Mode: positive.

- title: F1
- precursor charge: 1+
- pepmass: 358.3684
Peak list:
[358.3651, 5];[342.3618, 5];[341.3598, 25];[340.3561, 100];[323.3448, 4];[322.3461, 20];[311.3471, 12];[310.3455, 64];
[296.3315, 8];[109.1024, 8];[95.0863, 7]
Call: C22H48NO2+; most likely C22H47NO2 as [M+H]+. No structure assigned. Retention time: 8.6 min.

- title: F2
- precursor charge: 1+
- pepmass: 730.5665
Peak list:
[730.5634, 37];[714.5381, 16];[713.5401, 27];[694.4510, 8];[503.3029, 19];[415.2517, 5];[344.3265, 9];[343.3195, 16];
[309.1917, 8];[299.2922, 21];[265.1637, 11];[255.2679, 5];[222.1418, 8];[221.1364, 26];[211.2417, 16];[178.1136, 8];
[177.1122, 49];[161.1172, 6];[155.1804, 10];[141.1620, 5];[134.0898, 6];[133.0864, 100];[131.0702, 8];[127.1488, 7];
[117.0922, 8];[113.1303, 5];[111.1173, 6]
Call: C37H80NO12+; most likely C37H76O12 as [M+NH4]+. No structure assigned. Retention time: 9.9 min.
Possible structures for C37H76O12 [M+NH4]+ (probability): 44% CCCCCCCCCCCCCCCOCCOCCOCCOCCOCCOCCOCCOCCOCCOCCOCCO; 56% not listed

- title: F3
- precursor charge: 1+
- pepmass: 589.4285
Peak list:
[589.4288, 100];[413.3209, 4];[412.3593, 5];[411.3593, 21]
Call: C30H62NaO9+; most likely C30H62O9 as [M+Na]+. No structure assigned. Another ion of the same compound would help confirm this. Retention time: 9.5 min.

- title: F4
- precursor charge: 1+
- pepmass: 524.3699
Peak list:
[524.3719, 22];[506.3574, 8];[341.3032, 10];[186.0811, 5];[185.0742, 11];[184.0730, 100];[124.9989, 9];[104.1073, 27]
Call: Lipid: LPC 18:0 (C26H54NO7P, [M+H]+). Retention time: 8.6 min.

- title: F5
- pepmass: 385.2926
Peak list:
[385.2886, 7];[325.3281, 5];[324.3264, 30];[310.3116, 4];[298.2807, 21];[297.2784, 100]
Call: No confident match or formula. Retention time: 8.2 min.

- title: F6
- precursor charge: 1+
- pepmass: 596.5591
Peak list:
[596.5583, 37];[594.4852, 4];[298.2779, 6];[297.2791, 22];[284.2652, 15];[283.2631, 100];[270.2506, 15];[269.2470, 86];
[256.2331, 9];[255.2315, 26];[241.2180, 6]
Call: The ion is C37H74NO4+. Retention time: 11.6 min.

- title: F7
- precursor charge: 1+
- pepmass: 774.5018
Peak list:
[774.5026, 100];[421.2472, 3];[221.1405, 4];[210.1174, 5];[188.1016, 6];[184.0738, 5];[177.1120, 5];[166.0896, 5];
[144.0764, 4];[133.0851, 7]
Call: phosphatidylcholine; PC 36:8; C44H72NO8P; [M+H]+. Only the total of carbons and double bonds is known. Retention time: 10.7 min.

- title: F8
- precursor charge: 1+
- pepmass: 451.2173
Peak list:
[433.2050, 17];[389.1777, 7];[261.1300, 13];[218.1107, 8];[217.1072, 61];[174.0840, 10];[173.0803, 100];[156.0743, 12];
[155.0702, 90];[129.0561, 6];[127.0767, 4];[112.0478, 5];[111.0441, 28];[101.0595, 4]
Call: C20H35O11+; most likely C20H34O11 as [M+H]+. No structure assigned. Retention time: 4.7 min.
Possible structures for C20H34O11 [M+H]+ (probability): 8% O=C(O)CCCCC(=O)OCCOCCOC(=O)CCCCC(=O)OCCOCCO (in silico); 6% O=C(CCCCC(=O)OCCOCCOC(=O)CCCCC(=O)OCCO)OCCO (in silico); 86% not listed

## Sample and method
Study organism: Homo sapiens
Acquired on: maXis
Run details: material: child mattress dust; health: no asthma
Data set: Mattress Dust
